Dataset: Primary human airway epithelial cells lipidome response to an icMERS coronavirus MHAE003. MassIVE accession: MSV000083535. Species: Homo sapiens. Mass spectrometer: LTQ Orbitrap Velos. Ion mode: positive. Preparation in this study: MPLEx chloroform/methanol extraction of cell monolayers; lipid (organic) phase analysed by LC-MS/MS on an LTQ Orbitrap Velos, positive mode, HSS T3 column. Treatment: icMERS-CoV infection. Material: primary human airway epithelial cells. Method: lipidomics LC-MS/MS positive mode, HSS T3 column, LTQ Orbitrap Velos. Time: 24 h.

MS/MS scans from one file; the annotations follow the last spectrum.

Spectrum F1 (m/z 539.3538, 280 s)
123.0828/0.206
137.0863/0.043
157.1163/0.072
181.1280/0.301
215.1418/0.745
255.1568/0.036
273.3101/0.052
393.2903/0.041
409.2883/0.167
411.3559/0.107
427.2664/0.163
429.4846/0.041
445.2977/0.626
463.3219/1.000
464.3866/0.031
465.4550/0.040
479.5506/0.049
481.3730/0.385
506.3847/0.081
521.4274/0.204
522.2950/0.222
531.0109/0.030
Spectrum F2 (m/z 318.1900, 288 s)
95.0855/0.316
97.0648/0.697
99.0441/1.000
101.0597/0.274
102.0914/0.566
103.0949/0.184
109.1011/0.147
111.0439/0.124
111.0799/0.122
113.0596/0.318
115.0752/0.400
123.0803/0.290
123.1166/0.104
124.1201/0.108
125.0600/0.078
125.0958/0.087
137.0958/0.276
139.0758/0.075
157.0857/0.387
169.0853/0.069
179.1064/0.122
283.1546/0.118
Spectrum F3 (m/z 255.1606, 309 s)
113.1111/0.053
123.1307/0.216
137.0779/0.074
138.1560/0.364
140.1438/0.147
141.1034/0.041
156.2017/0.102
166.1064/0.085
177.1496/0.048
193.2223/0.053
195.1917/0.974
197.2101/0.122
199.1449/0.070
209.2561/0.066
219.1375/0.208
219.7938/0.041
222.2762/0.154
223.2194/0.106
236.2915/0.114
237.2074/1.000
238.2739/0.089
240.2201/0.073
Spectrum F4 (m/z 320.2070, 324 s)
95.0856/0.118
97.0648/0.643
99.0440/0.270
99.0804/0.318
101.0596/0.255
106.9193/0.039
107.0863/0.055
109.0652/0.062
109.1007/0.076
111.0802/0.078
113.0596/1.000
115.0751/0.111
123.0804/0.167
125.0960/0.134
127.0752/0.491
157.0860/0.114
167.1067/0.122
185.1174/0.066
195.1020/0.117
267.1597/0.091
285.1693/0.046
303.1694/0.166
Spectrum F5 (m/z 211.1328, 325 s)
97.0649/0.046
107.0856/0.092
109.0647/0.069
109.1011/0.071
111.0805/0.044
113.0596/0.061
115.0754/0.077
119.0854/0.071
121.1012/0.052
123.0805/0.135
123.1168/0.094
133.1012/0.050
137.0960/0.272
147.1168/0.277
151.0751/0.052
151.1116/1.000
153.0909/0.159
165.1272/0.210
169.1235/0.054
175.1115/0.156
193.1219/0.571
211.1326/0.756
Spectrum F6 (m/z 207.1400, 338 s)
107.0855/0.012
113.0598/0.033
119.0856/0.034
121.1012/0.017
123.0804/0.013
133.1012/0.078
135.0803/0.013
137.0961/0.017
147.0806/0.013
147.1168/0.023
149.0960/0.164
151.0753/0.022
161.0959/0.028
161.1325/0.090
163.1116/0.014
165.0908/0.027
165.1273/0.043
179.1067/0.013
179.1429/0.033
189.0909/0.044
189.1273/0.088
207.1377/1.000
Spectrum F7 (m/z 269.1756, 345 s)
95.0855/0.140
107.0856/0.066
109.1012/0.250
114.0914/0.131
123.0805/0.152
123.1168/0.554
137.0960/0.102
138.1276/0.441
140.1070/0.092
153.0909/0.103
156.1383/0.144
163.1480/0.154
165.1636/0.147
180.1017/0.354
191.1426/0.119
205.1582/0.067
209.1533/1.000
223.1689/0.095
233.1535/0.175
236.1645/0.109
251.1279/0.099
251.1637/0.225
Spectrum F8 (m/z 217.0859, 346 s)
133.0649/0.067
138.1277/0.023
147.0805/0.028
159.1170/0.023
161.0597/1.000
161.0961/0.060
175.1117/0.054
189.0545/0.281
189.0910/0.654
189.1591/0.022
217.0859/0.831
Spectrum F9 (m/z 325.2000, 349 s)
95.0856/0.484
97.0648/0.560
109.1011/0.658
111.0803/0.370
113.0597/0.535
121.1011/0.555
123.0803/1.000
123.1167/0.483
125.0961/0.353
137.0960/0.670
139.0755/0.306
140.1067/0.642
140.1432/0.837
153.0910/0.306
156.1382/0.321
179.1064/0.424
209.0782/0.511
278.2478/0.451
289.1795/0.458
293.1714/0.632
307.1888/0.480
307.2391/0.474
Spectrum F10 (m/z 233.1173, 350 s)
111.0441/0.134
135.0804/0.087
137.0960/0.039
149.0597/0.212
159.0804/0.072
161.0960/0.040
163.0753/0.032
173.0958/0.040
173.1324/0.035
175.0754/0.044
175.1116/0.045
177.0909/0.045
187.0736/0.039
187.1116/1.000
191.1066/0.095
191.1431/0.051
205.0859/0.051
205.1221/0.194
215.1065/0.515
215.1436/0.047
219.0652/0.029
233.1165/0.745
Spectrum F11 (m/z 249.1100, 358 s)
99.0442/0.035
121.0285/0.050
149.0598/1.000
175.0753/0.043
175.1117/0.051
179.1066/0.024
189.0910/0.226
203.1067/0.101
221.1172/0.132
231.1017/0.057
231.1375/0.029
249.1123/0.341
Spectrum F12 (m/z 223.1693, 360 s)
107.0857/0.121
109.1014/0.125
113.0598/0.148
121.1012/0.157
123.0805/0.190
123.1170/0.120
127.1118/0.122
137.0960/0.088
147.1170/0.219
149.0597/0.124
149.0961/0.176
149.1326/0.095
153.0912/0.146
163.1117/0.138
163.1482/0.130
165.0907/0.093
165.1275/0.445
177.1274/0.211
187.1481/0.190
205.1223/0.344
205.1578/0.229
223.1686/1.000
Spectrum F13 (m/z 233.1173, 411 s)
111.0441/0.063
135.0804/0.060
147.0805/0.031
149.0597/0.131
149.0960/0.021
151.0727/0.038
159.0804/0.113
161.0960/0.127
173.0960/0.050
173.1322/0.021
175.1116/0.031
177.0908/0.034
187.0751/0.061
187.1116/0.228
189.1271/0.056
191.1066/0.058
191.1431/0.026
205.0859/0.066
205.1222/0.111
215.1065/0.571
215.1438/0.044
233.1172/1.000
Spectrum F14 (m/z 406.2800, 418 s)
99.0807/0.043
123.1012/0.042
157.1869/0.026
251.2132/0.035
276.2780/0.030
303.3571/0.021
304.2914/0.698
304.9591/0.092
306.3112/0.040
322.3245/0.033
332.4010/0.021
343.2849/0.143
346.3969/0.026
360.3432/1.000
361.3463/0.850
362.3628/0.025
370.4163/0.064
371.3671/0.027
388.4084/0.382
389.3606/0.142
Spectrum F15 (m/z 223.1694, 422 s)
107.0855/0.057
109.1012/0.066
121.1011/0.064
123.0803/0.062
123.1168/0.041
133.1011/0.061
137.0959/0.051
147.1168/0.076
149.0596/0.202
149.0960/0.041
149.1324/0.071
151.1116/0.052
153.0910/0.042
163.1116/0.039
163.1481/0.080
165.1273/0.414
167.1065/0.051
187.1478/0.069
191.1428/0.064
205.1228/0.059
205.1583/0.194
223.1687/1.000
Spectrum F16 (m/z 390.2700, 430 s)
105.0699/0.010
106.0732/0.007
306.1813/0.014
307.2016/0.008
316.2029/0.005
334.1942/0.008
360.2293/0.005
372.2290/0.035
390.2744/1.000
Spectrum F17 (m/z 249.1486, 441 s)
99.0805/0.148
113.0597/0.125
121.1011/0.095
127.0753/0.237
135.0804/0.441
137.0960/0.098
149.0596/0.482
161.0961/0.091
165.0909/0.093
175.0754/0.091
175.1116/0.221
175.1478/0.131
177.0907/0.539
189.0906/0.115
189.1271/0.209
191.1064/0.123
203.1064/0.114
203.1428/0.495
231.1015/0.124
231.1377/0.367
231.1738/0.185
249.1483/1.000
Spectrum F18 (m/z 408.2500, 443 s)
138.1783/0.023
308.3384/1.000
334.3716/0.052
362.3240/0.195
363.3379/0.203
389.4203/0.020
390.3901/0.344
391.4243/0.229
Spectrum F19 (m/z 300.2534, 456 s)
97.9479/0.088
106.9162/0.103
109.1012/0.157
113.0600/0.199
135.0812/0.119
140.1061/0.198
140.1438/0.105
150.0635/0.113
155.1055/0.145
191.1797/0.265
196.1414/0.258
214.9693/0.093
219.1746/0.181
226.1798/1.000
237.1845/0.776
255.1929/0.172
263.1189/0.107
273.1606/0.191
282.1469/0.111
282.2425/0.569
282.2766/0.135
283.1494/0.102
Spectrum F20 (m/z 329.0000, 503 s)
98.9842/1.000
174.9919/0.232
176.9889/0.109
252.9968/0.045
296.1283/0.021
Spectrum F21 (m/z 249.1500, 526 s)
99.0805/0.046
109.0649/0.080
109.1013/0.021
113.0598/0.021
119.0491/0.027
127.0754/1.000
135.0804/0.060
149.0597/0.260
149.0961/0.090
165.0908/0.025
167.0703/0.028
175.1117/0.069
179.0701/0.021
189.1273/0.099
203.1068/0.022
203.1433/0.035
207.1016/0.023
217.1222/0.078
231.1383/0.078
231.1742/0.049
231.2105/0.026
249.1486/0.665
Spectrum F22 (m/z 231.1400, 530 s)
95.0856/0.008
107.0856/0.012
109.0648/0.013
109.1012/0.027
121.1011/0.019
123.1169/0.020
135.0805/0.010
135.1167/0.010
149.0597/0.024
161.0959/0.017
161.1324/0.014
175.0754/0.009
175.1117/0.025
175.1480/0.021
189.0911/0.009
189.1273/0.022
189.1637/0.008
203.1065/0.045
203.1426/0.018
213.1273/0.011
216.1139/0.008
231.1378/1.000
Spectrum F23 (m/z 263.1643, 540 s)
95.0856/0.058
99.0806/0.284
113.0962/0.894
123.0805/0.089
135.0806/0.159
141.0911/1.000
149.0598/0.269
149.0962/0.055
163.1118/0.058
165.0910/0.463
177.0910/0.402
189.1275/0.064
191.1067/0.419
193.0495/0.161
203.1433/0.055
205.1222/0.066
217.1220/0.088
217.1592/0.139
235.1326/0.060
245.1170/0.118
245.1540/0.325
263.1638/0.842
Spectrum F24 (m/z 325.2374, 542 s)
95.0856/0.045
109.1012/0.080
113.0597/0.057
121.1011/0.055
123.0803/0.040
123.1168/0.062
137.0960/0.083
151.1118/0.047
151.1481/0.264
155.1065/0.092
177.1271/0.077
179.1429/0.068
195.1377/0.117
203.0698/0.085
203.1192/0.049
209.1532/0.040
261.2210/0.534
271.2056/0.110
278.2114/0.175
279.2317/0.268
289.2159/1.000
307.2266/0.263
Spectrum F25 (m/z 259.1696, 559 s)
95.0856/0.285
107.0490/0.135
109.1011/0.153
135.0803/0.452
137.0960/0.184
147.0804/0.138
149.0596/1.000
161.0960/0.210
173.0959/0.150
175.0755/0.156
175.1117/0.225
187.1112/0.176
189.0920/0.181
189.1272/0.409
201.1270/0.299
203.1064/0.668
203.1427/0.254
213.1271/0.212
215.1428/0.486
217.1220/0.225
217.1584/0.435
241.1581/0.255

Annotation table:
F1 (539.3538): Unknown.
F2 (318.1900): The ion is C15H28NO6+.
Annotated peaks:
- 95.0855: C7H11+
- 97.0648: C6H9O+
- 99.0441: C5H7O2+
- 101.0597: C5H9O2+
- 109.1011: C8H13+
- 111.0439: C6H7O2+
- 111.0799: C7H11O+
- 113.0596: C6H9O2+
- 115.0752: C6H11O2+
- 123.0803: C8H11O+
- 123.1166: C9H15+
- 125.0600: C7H9O2+
- 125.0958: C8H13O+
- 137.0958: C9H13O+
- 139.0758: C8H11O2+
- 157.0857: C8H13O3+
- 169.0853: C9H13O3+
- 283.1546: C15H23O5+ (loss of H2O + NH3)
F3 (255.1606): Unassigned.
F4 (320.2070): C15H30NO6+; most likely C15H26O6 as [M+NH4]+. No structure assigned.
Annotated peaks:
- 95.0856: C7H11+
- 97.0648: C6H9O+
- 99.0440: C5H7O2+
- 99.0804: C6H11O+
- 101.0596: C5H9O2+
- 107.0863: C8H11+
- 109.0652: C7H9O+
- 109.1007: C8H13+
- 111.0802: C7H11O+
- 113.0596: C6H9O2+
- 115.0751: C6H11O2+
- 123.0804: C8H11O+
- 125.0960: C8H13O+
- 127.0752: C7H11O2+
- 157.0860: C8H13O3+
- 167.1067: C10H15O2+
- 185.1174: C10H17O3+
- 267.1597: C15H23O4+ (loss of 2 H2O + NH3)
- 285.1693: C15H25O5+ (loss of H2O + NH3)
Ranked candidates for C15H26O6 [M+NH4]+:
- 0.12 CC1(C)OCC(C2OC(C)(C)OC2C2COC(C)(C)O2)O1
- 0.88 other
F5 (211.1328): C12H19O3+; most likely C12H18O3 as [M+H]+. No structure assigned.
Annotated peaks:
- 97.0649: C6H9O+
- 107.0856: C8H11+
- 109.0647: C7H9O+
- 109.1011: C8H13+
- 111.0805: C7H11O+
- 113.0596: C6H9O2+ (loss of C6H10O)
- 115.0754: C6H11O2+ (loss of C6H8O)
- 119.0854: C9H11+ (loss of C3H8O3)
- 121.1012: C9H13+ (loss of C3H6O3)
- 123.0805: C8H11O+ (loss of C4H8O2)
- 123.1168: C9H15+ (loss of C3H4O3)
- 133.1012: C10H13+ (loss of C2H6O3)
- 137.0960: C9H13O+ (loss of C3H6O2)
- 147.1168: C11H15+ (loss of CH2O2 + H2O)
- 151.0751: C9H11O2+ (loss of C3H8O)
- 151.1116: C10H15O+ (loss of C2H4O2)
- 153.0909: C9H13O2+ (loss of C3H6O)
- 165.1272: C11H17O+ (loss of CH2O2)
- 175.1115: C12H15O+ (loss of 2 H2O)
- 193.1219: C12H17O2+ (loss of H2O)
- 211.1326: C12H19O3+ (precursor)
F6 (207.1400): The ion is C13H19O2+.
Annotated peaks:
- 107.0855: C8H11+
- 113.0598: C6H9O2+ (loss of C7H10)
- 119.0856: C9H11+ (loss of C4H8O2)
- 121.1012: C9H13+ (loss of C4H6O2)
- 123.0804: C8H11O+ (loss of C5H8O)
- 133.1012: C10H13+ (loss of C3H6O2)
- 135.0803: C9H11O+ (loss of C4H8O)
- 137.0961: C9H13O+ (loss of C4H6O)
- 147.0806: C10H11O+ (loss of C3H8O)
- 147.1168: C11H15+ (loss of C2H4O2)
- 149.0960: C10H13O+ (loss of C3H6O)
- 151.0753: C9H11O2+ (loss of C4H8)
- 161.0959: C11H13O+ (loss of C2H6O)
- 161.1325: C12H17+ (loss of CH2O2)
- 163.1116: C11H15O+ (loss of C2H4O)
- 165.0908: C10H13O2+ (loss of C3H6)
- 165.1273: C11H17O+ (loss of C2H2O)
- 179.1067: C11H15O2+ (loss of C2H4)
- 179.1429: C12H19O+ (loss of CO)
- 189.1273: C13H17O+ (loss of H2O)
- 207.1377: C13H19O2+ (precursor)
F7 (269.1756): The ion is C15H25O4+. Confidence 0.99.
Annotated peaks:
- 95.0855: C7H11+
- 107.0856: C8H11+
- 109.1012: C8H13+
- 123.0805: C8H11O+
- 123.1168: C9H15+
- 137.0960: C9H13O+
- 153.0909: C9H13O2+
- 163.1480: C12H19+
- 165.1636: C12H21+
- 191.1426: C13H19O+ (loss of C2H6O3)
- 205.1582: C14H21O+ (loss of CH2O2 + H2O)
- 209.1533: C13H21O2+ (loss of C2H4O2)
- 223.1689: C14H23O2+ (loss of CH2O2)
- 233.1535: C15H21O2+ (loss of 2 H2O)
- 251.1637: C15H23O3+ (loss of H2O)
F8 (217.0859): The ion is C13H13O3+.
Annotated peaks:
- 133.0649: C9H9O+ (loss of C4H4O2)
- 161.0597: C10H9O2+ (loss of C3H4O)
- 161.0961: C11H13O+ (loss of C2O2)
- 189.0545: C11H9O3+ (loss of C2H4)
- 189.0910: C12H13O2+ (loss of CO)
- 217.0859: C13H13O3+ (precursor)
F9 (325.2000): The ion is C18H29O5+.
Annotated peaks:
- 95.0856: C7H11+
- 97.0648: C6H9O+
- 109.1011: C8H13+
- 111.0803: C7H11O+
- 113.0597: C6H9O2+
- 121.1011: C9H13+
- 123.0803: C8H11O+
- 123.1167: C9H15+
- 125.0961: C8H13O+
- 137.0960: C9H13O+
- 139.0755: C8H11O2+
- 153.0910: C9H13O2+
- 179.1064: C11H15O2+
- 289.1795: C18H25O3+ (loss of 2 H2O)
- 307.1888: C18H27O4+ (loss of H2O)
F10 (233.1173): C14H17O3+; most likely C14H16O3 as [M+H]+. No structure assigned.
Annotated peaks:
- 111.0441: C6H7O2+
- 135.0804: C9H11O+ (loss of C5H6O2)
- 149.0597: C9H9O2+ (loss of C5H8O)
- 159.0804: C11H11O+ (loss of C3H6O2)
- 161.0960: C11H13O+ (loss of C3H4O2)
- 175.0754: C11H11O2+ (loss of C3H6O)
- 175.1116: C12H15O+ (loss of C2H2O2)
- 177.0909: C11H13O2+ (loss of C3H4O)
- 187.1116: C13H15O+ (loss of CH2O2)
- 191.1066: C12H15O2+ (loss of C2H2O)
- 205.0859: C12H13O3+ (loss of C2H4)
- 205.1221: C13H17O2+ (loss of CO)
- 215.1065: C14H15O2+ (loss of H2O)
- 233.1165: C14H17O3+ (precursor)
F11 (249.1100): The ion is C14H17O4+. Confidence 1.00.
Annotated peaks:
- 121.0285: C7H5O2+
- 149.0598: C9H9O2+
- 175.0753: C11H11O2+ (loss of C3H6O2)
- 175.1117: C12H15O+ (loss of C2H2O3)
- 189.0910: C12H13O2+ (loss of C2H4O2)
- 203.1067: C13H15O2+ (loss of CH2O2)
- 221.1172: C13H17O3+ (loss of CO)
- 231.1017: C14H15O3+ (loss of H2O)
- 249.1123: C14H17O4+ (precursor)
F12 (223.1693): C14H23O2+; most likely C14H22O2 as [M+H]+. No structure assigned.
Annotated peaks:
- 107.0857: C8H11+
- 109.1014: C8H13+
- 113.0598: C6H9O2+
- 121.1012: C9H13+
- 123.0805: C8H11O+
- 123.1170: C9H15+
- 127.1118: C8H15O+ (loss of C6H8O)
- 137.0960: C9H13O+ (loss of C5H10O)
- 147.1170: C11H15+ (loss of C3H8O2)
- 149.0961: C10H13O+ (loss of C4H10O)
- 149.1326: C11H17+ (loss of C3H6O2)
- 153.0912: C9H13O2+ (loss of C5H10)
- 163.1117: C11H15O+ (loss of C3H8O)
- 163.1482: C12H19+ (loss of C2H4O2)
- 165.0907: C10H13O2+ (loss of C4H10)
- 165.1275: C11H17O+ (loss of C3H6O)
- 177.1274: C12H17O+ (loss of C2H6O)
- 187.1481: C14H19+ (loss of 2 H2O)
- 205.1578: C14H21O+ (loss of H2O)
- 223.1686: C14H23O2+ (precursor)
F13 (233.1173): The ion is C14H17O3+.
Annotated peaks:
- 111.0441: C6H7O2+
- 135.0804: C9H11O+ (loss of C5H6O2)
- 147.0805: C10H11O+ (loss of C4H6O2)
- 149.0597: C9H9O2+ (loss of C5H8O)
- 159.0804: C11H11O+ (loss of C3H6O2)
- 161.0960: C11H13O+ (loss of C3H4O2)
- 173.0960: C12H13O+ (loss of C2H4O2)
- 175.1116: C12H15O+ (loss of C2H2O2)
- 177.0908: C11H13O2+ (loss of C3H4O)
- 187.0751: C12H11O2+ (loss of C2H6O)
- 187.1116: C13H15O+ (loss of CH2O2)
- 189.1271: C13H17O+ (loss of CO2)
- 191.1066: C12H15O2+ (loss of C2H2O)
- 205.0859: C12H13O3+ (loss of C2H4)
- 205.1222: C13H17O2+ (loss of CO)
- 215.1065: C14H15O2+ (loss of H2O)
- 233.1172: C14H17O3+ (precursor)
F14 (406.2800): Unassigned.
F15 (223.1694): C14H23O2+; most likely C14H22O2 as [M+H]+. No structure assigned.
Annotated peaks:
- 107.0855: C8H11+
- 109.1012: C8H13+
- 121.1011: C9H13+
- 123.0803: C8H11O+
- 123.1168: C9H15+
- 133.1011: C10H13+ (loss of C4H10O2)
- 137.0959: C9H13O+ (loss of C5H10O)
- 147.1168: C11H15+ (loss of C3H8O2)
- 149.0960: C10H13O+ (loss of C4H10O)
- 149.1324: C11H17+ (loss of C3H6O2)
- 151.1116: C10H15O+ (loss of C4H8O)
- 153.0910: C9H13O2+ (loss of C5H10)
- 163.1116: C11H15O+ (loss of C3H8O)
- 163.1481: C12H19+ (loss of C2H4O2)
- 165.1273: C11H17O+ (loss of C3H6O)
- 167.1065: C10H15O2+ (loss of C4H8)
- 187.1478: C14H19+ (loss of 2 H2O)
- 191.1428: C13H19O+ (loss of CH4O)
- 205.1583: C14H21O+ (loss of H2O)
- 223.1687: C14H23O2+ (precursor)
F16 (390.2700): Unassigned.
F17 (249.1486): C15H21O3+; most likely C15H20O3 as [M+H]+. No structure assigned. Confidence 0.71.
Annotated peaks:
- 99.0805: C6H11O+
- 113.0597: C6H9O2+
- 121.1011: C9H13+
- 127.0753: C7H11O2+
- 135.0804: C9H11O+
- 137.0960: C9H13O+
- 149.0596: C9H9O2+
- 161.0961: C11H13O+ (loss of C4H8O2)
- 165.0909: C10H13O2+ (loss of C5H8O)
- 175.0754: C11H11O2+ (loss of C4H10O)
- 175.1116: C12H15O+ (loss of C3H6O2)
- 175.1478: C13H19+ (loss of C2H2O3)
- 177.0907: C11H13O2+ (loss of C4H8O)
- 189.0906: C12H13O2+ (loss of C3H8O)
- 189.1271: C13H17O+ (loss of C2H4O2)
- 191.1064: C12H15O2+ (loss of C3H6O)
- 203.1064: C13H15O2+ (loss of C2H6O)
- 203.1428: C14H19O+ (loss of CH2O2)
- 231.1377: C15H19O2+ (loss of H2O)
- 249.1483: C15H21O3+ (precursor)
F18 (408.2500): Unknown.
F19 (300.2534): C17H34NO3+; most likely C17H33NO3 as [M+H]+. No structure assigned.
Annotated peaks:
- 109.1012: C8H13+
- 113.0600: C6H9O2+
- 135.0812: C9H11O+
- 140.1061: C8H14NO+
- 140.1438: C9H18N+
- 191.1797: C14H23+
- 219.1746: C15H23O+ (loss of C2H11NO2)
- 226.1798: C13H24NO2+ (loss of C4H10O)
- 237.1845: C15H25O2+ (loss of C2H9NO)
- 282.2425: C17H32NO2+ (loss of H2O)
F20 (329.0000): C10H14KN2O4S2+; most likely C10H14N2O4S2 as [M+K]+. No structure assigned. Class: Benzene and substituted derivatives. Confidence 1.00.
Annotated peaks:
- 98.9842: C2H4KO2+
- 176.9889: C6H6KN2S+
F21 (249.1500): C15H21O3+; most likely C15H20O3 as [M+H]+. No structure assigned. Confidence 0.96.
Annotated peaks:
- 99.0805: C6H11O+
- 109.0649: C7H9O+
- 127.0754: C7H11O2+
- 135.0804: C9H11O+
- 149.0597: C9H9O2+
- 149.0961: C10H13O+
- 175.1117: C12H15O+ (loss of C3H6O2)
- 189.1273: C13H17O+ (loss of C2H4O2)
- 217.1222: C14H17O2+ (loss of CH4O)
- 231.1383: C15H19O2+ (loss of H2O)
- 249.1486: C15H21O3+ (precursor)
F22 (231.1400): The ion is C15H19O2+. Confidence 0.92.
Annotated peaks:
- 95.0856: C7H11+
- 107.0856: C8H11+
- 109.0648: C7H9O+
- 109.1012: C8H13+
- 121.1011: C9H13+
- 123.1169: C9H15+
- 135.0805: C9H11O+ (loss of C6H8O)
- 135.1167: C10H15+ (loss of C5H4O2)
- 149.0597: C9H9O2+ (loss of C6H10)
- 161.0959: C11H13O+ (loss of C4H6O)
- 161.1324: C12H17+ (loss of C3H2O2)
- 175.0754: C11H11O2+ (loss of C4H8)
- 175.1117: C12H15O+ (loss of C3H4O)
- 175.1480: C13H19+ (loss of C2O2)
- 189.0911: C12H13O2+ (loss of C3H6)
- 189.1273: C13H17O+ (loss of C2H2O)
- 203.1065: C13H15O2+ (loss of C2H4)
- 203.1426: C14H19O+ (loss of CO)
- 213.1273: C15H17O+ (loss of H2O)
- 216.1139: C14H16O2+•
- 231.1378: C15H19O2+ (precursor)
F23 (263.1643): C16H23O3+; most likely C16H22O3 as [M+H]+. No structure assigned. Confidence 0.95.
Annotated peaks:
- 95.0856: C7H11+
- 99.0806: C6H11O+
- 113.0962: C7H13O+
- 123.0805: C8H11O+
- 135.0806: C9H11O+
- 141.0911: C8H13O2+
- 149.0598: C9H9O2+
- 149.0962: C10H13O+
- 163.1118: C11H15O+
- 165.0910: C10H13O2+ (loss of C6H10O)
- 177.0910: C11H13O2+ (loss of C5H10O)
- 189.1275: C13H17O+ (loss of C3H6O2)
- 191.1067: C12H15O2+ (loss of C4H8O)
- 203.1433: C14H19O+ (loss of C2H4O2)
- 205.1222: C13H17O2+ (loss of C3H6O)
- 217.1220: C14H17O2+ (loss of C2H6O)
- 217.1592: C15H21O+ (loss of CH2O2)
- 235.1326: C14H19O3+ (loss of C2H4)
- 245.1540: C16H21O2+ (loss of H2O)
- 263.1638: C16H23O3+ (precursor)
F24 (325.2374): C19H33O4+; most likely C19H32O4 as [M+H]+. No structure assigned. Confidence 0.92.
Annotated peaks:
- 95.0856: C7H11+
- 109.1012: C8H13+
- 113.0597: C6H9O2+
- 121.1011: C9H13+
- 123.1168: C9H15+
- 137.0960: C9H13O+
- 151.1118: C10H15O+
- 151.1481: C11H19+
- 155.1065: C9H15O2+
- 177.1271: C12H17O+
- 179.1429: C12H19O+
- 195.1377: C12H19O2+
- 261.2210: C18H29O+ (loss of CH2O2 + H2O)
- 271.2056: C19H27O+ (loss of 3 H2O)
- 279.2317: C18H31O2+ (loss of CH2O2)
- 289.2159: C19H29O2+ (loss of 2 H2O)
- 307.2266: C19H31O3+ (loss of H2O)
F25 (259.1696): Level 4: C17H23O2+.
Annotated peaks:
- 95.0856: C7H11+
- 107.0490: C7H7O+
- 109.1011: C8H13+
- 135.0803: C9H11O+
- 137.0960: C9H13O+
- 147.0804: C10H11O+
- 149.0596: C9H9O2+
- 161.0960: C11H13O+ (loss of C6H10O)
- 173.0959: C12H13O+ (loss of C5H10O)
- 175.0755: C11H11O2+ (loss of C6H12)
- 175.1117: C12H15O+ (loss of C5H8O)
- 187.1112: C13H15O+ (loss of C4H8O)
- 189.0920: C12H13O2+ (loss of C5H10)
- 189.1272: C13H17O+ (loss of C4H6O)
- 201.1270: C14H17O+ (loss of C3H6O)
- 203.1064: C13H15O2+ (loss of C4H8)
- 203.1427: C14H19O+ (loss of C3H4O)
- 213.1271: C15H17O+ (loss of C2H6O)
- 215.1428: C15H19O+ (loss of C2H4O)
- 217.1220: C14H17O2+ (loss of C3H6)
- 217.1584: C15H21O+ (loss of C2H2O)
- 241.1581: C17H21O+ (loss of H2O)
